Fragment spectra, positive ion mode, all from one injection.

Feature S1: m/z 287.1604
57.0707 8 C4H9+
67.0550 32 C5H7+
70.0659 13 C4H8N+
71.0499 8 C4H7O+
85.0655 25 C5H9O+
95.0497 17 C6H7O+
107.0498 23 C7H7O+
113.0602 100 C6H9O2+
115.0871 37 C5H11N2O+
123.0444 15 C7H7O2+
157.0974 26 C7H13N2O2+
165.1024 17 C9H13N2O+
175.1082 19 C7H15N2O3+
242.1178 10
Identity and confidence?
C13H23N2O5+; most likely C13H22N2O5 as [M+H]+. No structure assigned. Class: Carboxylic acids and derivatives. Observed at 2.4 min.
Candidates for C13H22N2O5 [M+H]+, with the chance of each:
- CC(=O)NC(CCCNC(=O)C=C(C)CCO)C(=O)O (in silico) 7%
- CC(=O)NC(C=O)CCCN(O)C(=O)C=C(C)CCO (in silico) 3%
- none of these 90%

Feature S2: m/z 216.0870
73.0656 17 C4H9O+
81.0343 28 C5H5O+
83.0498 20 C5H7O+
84.0450 42 C4H6NO+
99.0446 15 C5H7O2+
107.0498 39 C7H7O+
110.0606 40 C6H8NO+
111.0446 31 C6H7O2+
128.0709 20 C6H10NO2+
129.0553 24 C6H9O3+
155.0706 40 C8H11O3+
156.0661 100 C7H10NO3+
173.0813 34 C8H13O4+
198.1126 36
Best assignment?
The ion is C9H14NO5+. Observed at 2.5 min.

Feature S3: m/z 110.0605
55.0187 3 C3H3O+
55.0551 11 C4H7+
65.0394 5 C5H5+
67.0550 3 C5H7+
68.0503 15 C4H6N+
69.0343 5 C4H5O+
82.0533 4
82.0658 11 C5H8N+
83.0498 28 C5H7O+
83.0609 9
93.0456 2
93.0705 2
94.0293 3 C5H4NO+
110.0606 100 precursor
What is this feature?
The ion is C6H8NO+. Possibly formed in the source. Observed at 2.3 min.

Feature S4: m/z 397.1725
60.0565 12
70.0659 43 C4H8N+
71.0497 3 C4H7O+
95.0608 8 C5H7N2+
107.0498 29 C7H7O+
112.0875 13 C5H10N3+
116.0710 20 C5H10NO2+
130.0975 7 C5H12N3O+
133.0647 6 C9H9O+
158.0928 10 C6H12N3O2+
161.0596 3 C10H9O2+
175.1193 49 C6H15N4O2+
187.0392 8 C11H7O3+
397.1714 100 precursor
What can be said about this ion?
C17H25N4O7+; most likely C17H24N4O7 as [M+H]+. No structure assigned. Class: Carboxylic acids and derivatives. Observed at 2.5 min.
Candidates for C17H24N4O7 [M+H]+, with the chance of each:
- N=C(N)NCCCC(NC(=O)C(O)(CC(=O)O)Cc1ccc(O)cc1)C(=O)O (in silico) 18%
- none of these 82%

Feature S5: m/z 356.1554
69.0343 33 C4H5O+
70.0660 76
81.0342 21 C5H5O+
85.0291 100 C4H5O2+
87.0084 35 C3H3O3+
97.0291 31 C5H5O2+
105.0189 72 C3H5O4+
107.0495 23 C7H7O+
109.0290 25 C6H5O2+
127.0395 81 C6H7O3+
137.0602 24 C8H9O2+
231.0503 23
303.1090 62 C13H19O8+
321.1173 23
Which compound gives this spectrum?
The ion is C13H26NO10+. Observed at 2.3 min.

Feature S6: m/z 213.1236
57.0708 11 C4H9+
70.0659 80 C4H8N+
84.0451 19 C4H6NO+
88.0764 19 C4H10NO+
116.0712 12 C5H10NO2+
130.0504 13 C5H8NO3+
135.0919 44 C8H11N2+
149.1076 33 C9H13N2+
151.0867 12 C8H11N2O+
168.1022 41 C9H14NO2+
177.1027 62 C10H13N2O+
195.1132 34 C10H15N2O2+
196.0970 30 C10H14NO3+
213.1232 100 precursor
Best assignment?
The ion is C10H17N2O3+. Observed at 2.6 min.

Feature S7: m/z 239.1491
87.0446 2
89.0604 100 C4H9O2+
90.0635 6
107.0708 5 C4H11O3+
133.0863 37 C6H13O3+
134.0896 4
151.0966 2
177.1125 5 C8H17O4+
222.0762 2
239.1499 14 precursor
Identity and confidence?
The ion is C10H23O6+. Class: Organooxygen compounds. Observed at 2.5 min.

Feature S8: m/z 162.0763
55.0188 27 C3H3O+
60.0453 39 C2H6NO+
69.0343 45 C4H5O+
85.0291 100 C4H5O2+
86.0243 28 C3H4NO2+
97.0290 30 C5H5O2+
98.0607 22 C5H8NO+
106.0658 21
108.0449 32 C6H6NO+
117.0551 23 C5H9O3+
126.0554 21 C6H8NO2+
127.0394 22 C6H7O3+
144.0659 77 C6H10NO3+
162.0763 38 precursor
What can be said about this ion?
The ion is C6H12NO4+. Observed at 2.3 min.
Candidates, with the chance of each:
- 2-amino-3,4,5,6-tetrahydroxyhexanal, NC(C=O)C(O)C(O)C(O)CO as [M+H-H2O]+ 11%
- Glucosamine, NC1C(O)OC(CO)C(O)C1O as [M+H-H2O]+ 5%
- 3-amino-2,3-dideoxy-scyllo-inosose, NC1CC(=O)C(O)C(O)C1O as [M+H]+ 3%
- none of these 81%

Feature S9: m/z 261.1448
84.0451 96 C4H6NO+
86.0972 100 C5H12N+
98.0604 11 C5H8NO+
102.0556 22 C4H8NO2+
107.0496 12 C7H7O+
132.1024 60 C6H14NO2+
149.0233 10
197.1288 62 C10H17N2O2+
198.1312 7
243.1127 10
243.1346 75 C11H19N2O4+
244.0969 18
244.1174 11
244.1352 13
Which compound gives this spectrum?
C11H21N2O5+; most likely C11H20N2O5 as [M+H]+. No structure assigned. Class: Carboxylic acids and derivatives. Observed at 2.3 min.
Candidates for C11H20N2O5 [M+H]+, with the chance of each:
- glutamylisoleucine, CCC(C)C(NC(=O)C(N)CCC(=O)O)C(=O)O 25%
- Glu-Leu, CC(C)CC(NC(=O)C(N)CCC(=O)O)C(=O)O 3%
- gamma-Glu-Ile, CCC(C)C(NC(=O)CCC(N)C(=O)O)C(=O)O 3%
- none of these 69%

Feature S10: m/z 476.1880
84.0450 12
102.0556 11 C4H8NO2+
116.0712 10 C5H10NO2+
126.0554 19 C6H8NO2+
130.0502 10 C5H8NO3+
138.0553 100 C7H8NO2+
144.0658 23 C6H10NO3+
148.0607 40 C5H10NO4+
168.0657 19 C8H10NO3+
186.0766 18 C8H12NO4+
291.1190 18
301.1396 16
329.1351 38 C14H21N2O7+
476.1895 11 precursor
Best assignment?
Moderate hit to (anNAM)-Ae, CC(=O)NC1C2OCC(O2)C(O)C1OC(C)C(=O)NC(C)C(=O)NC(CCC(=O)O)C(=O)O; C19H29N3O11 as [M+H]+. The formula is firmer than the structure. Class: Carboxylic acids and derivatives. Observed at 2.5 min.

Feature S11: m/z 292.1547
70.0660 4 C4H8N+
74.0244 4
107.0497 100 C7H7O+
108.0530 6
116.0711 18 C5H10NO2+
122.0968 13 C8H12N+
126.0556 3
140.1071 7 C8H14NO+
149.0236 7 C8H5O3+
168.1022 20 C9H14NO2+
169.1058 3
186.1129 100 C9H16NO3+
187.1062 19
292.1548 65 precursor
Identity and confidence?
The ion is C16H22NO4+. Class: Carboxylic acids and derivatives. Observed at 2.3 min.

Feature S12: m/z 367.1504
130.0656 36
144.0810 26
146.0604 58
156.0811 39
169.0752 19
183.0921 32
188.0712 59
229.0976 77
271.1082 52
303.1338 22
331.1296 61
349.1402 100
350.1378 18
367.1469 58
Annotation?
No confident match or formula. Observed at 2.3 min.

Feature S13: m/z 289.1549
79.0549 3
84.0451 20 C4H6NO+
98.0607 4
105.0705 100 C8H9+
106.0738 10
107.0499 4 C7H7O+
108.0448 4
126.0554 37 C6H8NO2+
168.0661 8 C8H10NO3+
202.1237 3
243.9673 7
248.9719 3
266.9822 6
289.1561 55 precursor
Identity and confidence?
The ion is C16H21N2O3+. Observed at 2.3 min.

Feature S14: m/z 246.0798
81.0342 6 C5H5O+
86.0971 6 C5H12N+
88.0764 20 C4H10NO+
109.0290 6 C6H5O2+
121.0652 8 C8H9O+
127.0395 8 C6H7O3+
151.0453 9
182.0638 88 C9H12NOS+
183.0676 12
210.0587 33 C10H12NO2S+
211.0620 6
228.0692 100 C10H14NO3S+
229.0726 18
246.0785 12 precursor
Best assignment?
C10H16NO4S+; most likely C10H15NO4S as [M+H]+. No structure assigned. Observed at 2.5 min.
Candidates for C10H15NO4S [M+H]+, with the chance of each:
- O=C(O)CCCCC1SCC2NC(=O)OC21 17%
- O=C(O)CCCCC(=O)NC1CCSC1=O (in silico) 5%
- none of these 78%

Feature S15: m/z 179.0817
55.0187 31 C3H3O+
80.0502 9 C5H6N+
85.0290 23 C4H5O2+
97.0291 10 C5H5O2+
106.0657 40 C7H8N+
108.0450 44 C6H6NO+
127.0394 14
134.0604 100 C8H8NO+
135.0639 12
136.0760 95 C8H10NO+
137.0795 12
145.0498 9
162.0551 22 C9H8NO2+
179.0823 24 precursor
Annotation?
The ion is C9H11N2O2+. Observed at 2.3 min.

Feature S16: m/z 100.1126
55.0188 8
55.0551 90 C4H7+
56.0504 15 C3H6N+
57.0708 14 C4H9+
59.0500 27
72.0452 13
72.0815 25 C4H10N+
73.0291 9
73.0654 8
82.0658 22
83.0498 66
83.0862 42 C6H11+
84.0450 7
100.1127 100 precursor
Identity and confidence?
C6H14N+; most likely C6H13N as [M+H]+. No structure assigned. Observed at 2.6 min.

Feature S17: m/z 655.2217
83.1170 1
107.0502 1
186.9646 1
205.0475 45 C9H10NaO4+
206.0513 1
249.0714 1
266.0781 7 C11H15NaO6+•
279.0861 1
285.0624 1
381.1188 8 C18H21O9+
395.1335 8 C17H24NaO9+
493.1678 21
494.1766 6 C22H31NaO11+•
655.2220 100 precursor
Identity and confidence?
C28H40NaO16+; most likely C28H40O16 as [M+Na]+. No structure assigned. Observed at 2.4 min.

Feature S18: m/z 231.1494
70.0659 11 C4H8N+
80.0501 3
85.0291 22
86.0607 14 C4H8NO+
86.0971 9 C5H12N+
110.0605 6 C6H8NO+
152.0706 5
158.0965 5 C11H12N+
170.0966 7 C12H12N+
172.0969 4
213.1389 100 C14H17N2+
214.1424 24
214.1789 5
231.1496 79 precursor
Best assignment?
C14H19N2O+; most likely C14H18N2O as [M+H]+. No structure assigned. Class: Indoles and derivatives. Observed at 2.4 min.

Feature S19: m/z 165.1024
69.0342 11 C4H5O+
80.0502 12 C5H6N+
91.0549 8 C7H7+
120.0812 45 C8H10N+
121.0653 14 C8H9O+
124.0762 10 C7H10NO+
137.0602 8
137.0965 9
138.0549 7
138.0917 15 C8H12NO+
139.0869 12 C7H11N2O+
148.0760 25 C9H10NO+
149.0600 19
165.1018 100 precursor
What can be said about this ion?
The ion is C9H13N2O+. Observed at 2.4 min.
Candidates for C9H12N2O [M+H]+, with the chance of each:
- NC(=O)C(N)Cc1ccccc1 12%
- none of these 88%

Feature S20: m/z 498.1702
70.0658 7 C4H8N+
169.1340 3 C9H17N2O+
208.0586 3 C8H11NNaO4+
226.0688 6
234.1236 4
286.1768 4 C13H24N3O4+
298.0903 26
299.0939 4
323.1221 21 C13H20N2NaO6+
324.1247 3
351.1198 5 C16H19N2O7+
369.1278 37 C14H22N2NaO8+
370.1296 6
498.1701 100 precursor
What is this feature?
(anNAM)-Ae, CC(=O)NC1C2OCC(O2)C(O)C1OC(C)C(=O)NC(C)C(=O)NC(CCC(=O)O)C(=O)O or a close isomer (C19H29N3O11, [M+Na]+). Class: Carboxylic acids and derivatives. Observed at 2.5 min.
Candidates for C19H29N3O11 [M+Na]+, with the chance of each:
- (anNAM)-Ae, CC(=O)NC1C2OCC(O2)C(O)C1OC(C)C(=O)NC(C)C(=O)NC(CCC(=O)O)C(=O)O 43%
- none of these 57%

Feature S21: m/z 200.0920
70.0659 11 C4H8N+
74.0972 13
109.0653 15 C7H9O+
136.0759 61 C8H10NO+
137.0600 100 C8H9O2+
138.0636 12
140.1073 13
154.0864 22 C8H12NO2+
164.0708 36 C9H10NO2+
165.0548 27 C9H9O3+
182.0816 98 C9H12NO3+
183.0653 12 C9H11O4+
183.0861 18
200.0918 24 precursor
Best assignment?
The ion is C9H14NO4+. Observed at 2.3 min.

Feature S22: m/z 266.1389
79.0550 2
105.0705 100 C8H9+
106.0738 10
122.0967 2 C8H12N+
134.0968 30 C9H12N+
135.1000 3
248.1297 9 C14H18NO3+
266.1393 94 precursor
Annotation?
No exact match. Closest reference: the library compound, O=C(O)C(O)C(O)C(O)C(O)CNCCc1ccccc1 ([M+H]+ 300.1442), shifted by -34.0055 (-H2O2). So [M+H]+ of C14H19NO4. The link is tentative. Observed at 2.5 min.

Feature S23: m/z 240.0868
80.0502 100 C5H6N+
93.0374 40
96.0450 69 C5H6NO+
97.0291 60 C5H5O2+
127.0396 23 C6H7O3+
134.0604 31 C8H8NO+
148.0759 38 C9H10NO+
164.0710 57 C9H10NO2+
176.0708 58 C10H10NO2+
192.0658 37 C10H10NO3+
194.0819 33 C10H12NO3+
204.0656 40 C11H10NO3+
205.0701 25
240.0865 47 precursor
What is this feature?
The ion is C11H14NO5+. Observed at 2.4 min.
Candidates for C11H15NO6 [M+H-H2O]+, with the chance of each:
- O=Cc1cccn1C1OC(CO)C(O)C(O)C1O (in silico) 10%
- OCC1OC(O)C(N=Cc2ccco2)C(O)C1O 6%
- none of these 84%

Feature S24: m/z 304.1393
73.0655 5 C4H9O+
95.0496 4 C6H7O+
98.0604 4
101.0602 5 C5H9O2+
107.0497 100 C7H7O+
108.0530 10
115.0758 8 C6H11O2+
217.1341 4
245.1294 11
Best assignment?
C13H22NO7+; most likely C13H18O7 as [M+NH4]+. No structure assigned. Class: Organooxygen compounds. Observed at 2.5 min.
Candidates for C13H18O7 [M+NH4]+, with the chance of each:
- Salicin, OCc1ccccc1OC1OC(CO)C(O)C(O)C1O 25%
- 2-hydroxybenzyl beta-d-glucopyranoside, OCC1OC(OCc2ccccc2O)C(O)C(O)C1O 3%
- OCc1ccccc1OC1C(CO)OC(O)C(O)C1O 3%
- none of these 69%

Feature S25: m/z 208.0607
83.0499 10 C5H7O+
91.0549 8 C7H7+
109.0654 7 C7H9O+
121.0653 12 C8H9O+
121.1014 6
137.0601 43 C8H9O2+
151.1122 6
162.0551 8 C9H8NO2+
167.1433 11
180.0659 80 C9H10NO3+
181.0697 10
190.0506 8 C10H8NO3+
192.1021 7
208.0609 100 precursor
Which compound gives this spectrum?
The ion is C10H10NO4+. Observed at 2.4 min.

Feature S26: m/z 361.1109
85.0290 3 C4H5O2+
86.0968 2
91.0549 3 C7H7+
97.0288 1 C5H5O2+
119.0492 1 C8H7O+
119.0859 3 C9H11+
137.0594 2 C8H9O2+
147.0809 7 C10H11O+
227.0535 1
275.1106 6 C10H20NaO7+
299.1112 1
317.1213 22 C12H22NaO8+
318.1248 4
361.1102 100 precursor
Identity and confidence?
C13H22NaO10+; most likely C13H22O10 as [M+Na]+. No structure assigned. Observed at 2.3 min.

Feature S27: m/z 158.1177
70.0659 33 C4H8N+
71.0499 25 C4H7O+
72.0451 10 C3H6NO+
72.0816 12 C4H10N+
86.0607 51 C4H8NO+
87.0686 56
88.0764 15 C4H10NO+
96.0815 7 C6H10N+
98.0607 10 C5H8NO+
98.0970 98 C6H12N+
99.1002 9
112.0761 14 C6H10NO+
140.1073 40 C8H14NO+
158.1178 100 precursor
What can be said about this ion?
C8H16NO2+; most likely C8H15NO2 as [M+H]+. No structure assigned. Observed at 2.3 min.

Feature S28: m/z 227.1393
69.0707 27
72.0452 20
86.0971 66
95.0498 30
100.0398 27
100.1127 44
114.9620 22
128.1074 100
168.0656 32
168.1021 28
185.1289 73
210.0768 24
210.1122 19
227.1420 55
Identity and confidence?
No confident match or formula. Observed at 2.4 min.

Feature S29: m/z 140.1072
67.0551 48 C5H7+
70.0659 68 C4H8N+
71.0499 100 C4H7O+
81.0342 96 C5H5O+
94.0658 44 C6H8N+
95.0498 80 C6H7O+
95.0861 59 C7H11+
98.0607 35 C5H8NO+
109.0289 60
112.0760 37 C6H10NO+
113.0602 94
122.0605 97
123.0445 44
140.1073 82 precursor
Best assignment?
The ion is C8H14NO+. Observed at 2.4 min.

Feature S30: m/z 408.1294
69.0343 7 C4H5O+
81.0342 5 C5H5O+
85.0291 10 C4H5O2+
109.0289 5 C6H5O2+
115.0547 5 C9H7+
127.0393 9 C6H7O3+
142.0655 100 C10H8N+
143.0697 9
144.0813 6 C10H10N+
160.0761 72 C10H10NO+
161.0796 6
322.1285 5
364.1397 20 C18H22NO7+
408.1298 99 precursor
Which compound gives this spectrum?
The ion is C19H22NO9+. Observed at 2.2 min.

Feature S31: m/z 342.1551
70.0658 3
85.0291 4
93.0705 6 C7H9+
107.0497 7 C7H7O+
121.0652 100 C8H9O+
122.0684 10
126.0553 6 C6H8NO2+
146.0815 3
163.0606 3
246.1131 5 C14H16NO3+
306.1357 8 C16H20NO5+
324.1450 38 C16H22NO6+
325.1486 9
342.1562 28 precursor
Best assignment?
C16H24NO7+; most likely C16H23NO7 as [M+H]+. No structure assigned. Observed at 2.3 min.

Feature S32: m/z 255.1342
70.0659 100 C4H8N+
84.0816 44 C5H10N+
87.0448 15 C4H7O2+
112.0874 32
124.0762 24 C7H10NO+
127.0394 44 C6H7O3+
150.0918 38 C9H12NO+
154.0870 17 C8H12NO2+
189.1024 17 C11H13N2O+
192.1020 16 C11H14NO2+
210.1129 19 C11H16NO3+
213.1231 22
238.1076 33 C12H16NO4+
255.1341 73 precursor
Identity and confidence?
The ion is C12H19N2O4+. Observed at 2.3 min.

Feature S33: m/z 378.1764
62.0609 58 C2H8NO+
70.0658 12 C4H8N+
84.0452 10 C4H6NO+
84.0815 97 C5H10N+
103.0548 100 C8H7+
107.0494 25 C7H7O+
121.0649 9 C8H9O+
126.0551 28 C6H8NO2+
137.0598 12 C8H9O2+
144.1024 13 C7H14NO2+
163.0756 75 C10H11O2+
260.1127 11
360.1635 26
378.1722 47
Best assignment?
Ion formula probably C16H28NO9+. Observed at 2.5 min.

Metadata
Species: Cyrtopodium glutiniferum
Mass spectrometer: Q Exactive Plus
Preparation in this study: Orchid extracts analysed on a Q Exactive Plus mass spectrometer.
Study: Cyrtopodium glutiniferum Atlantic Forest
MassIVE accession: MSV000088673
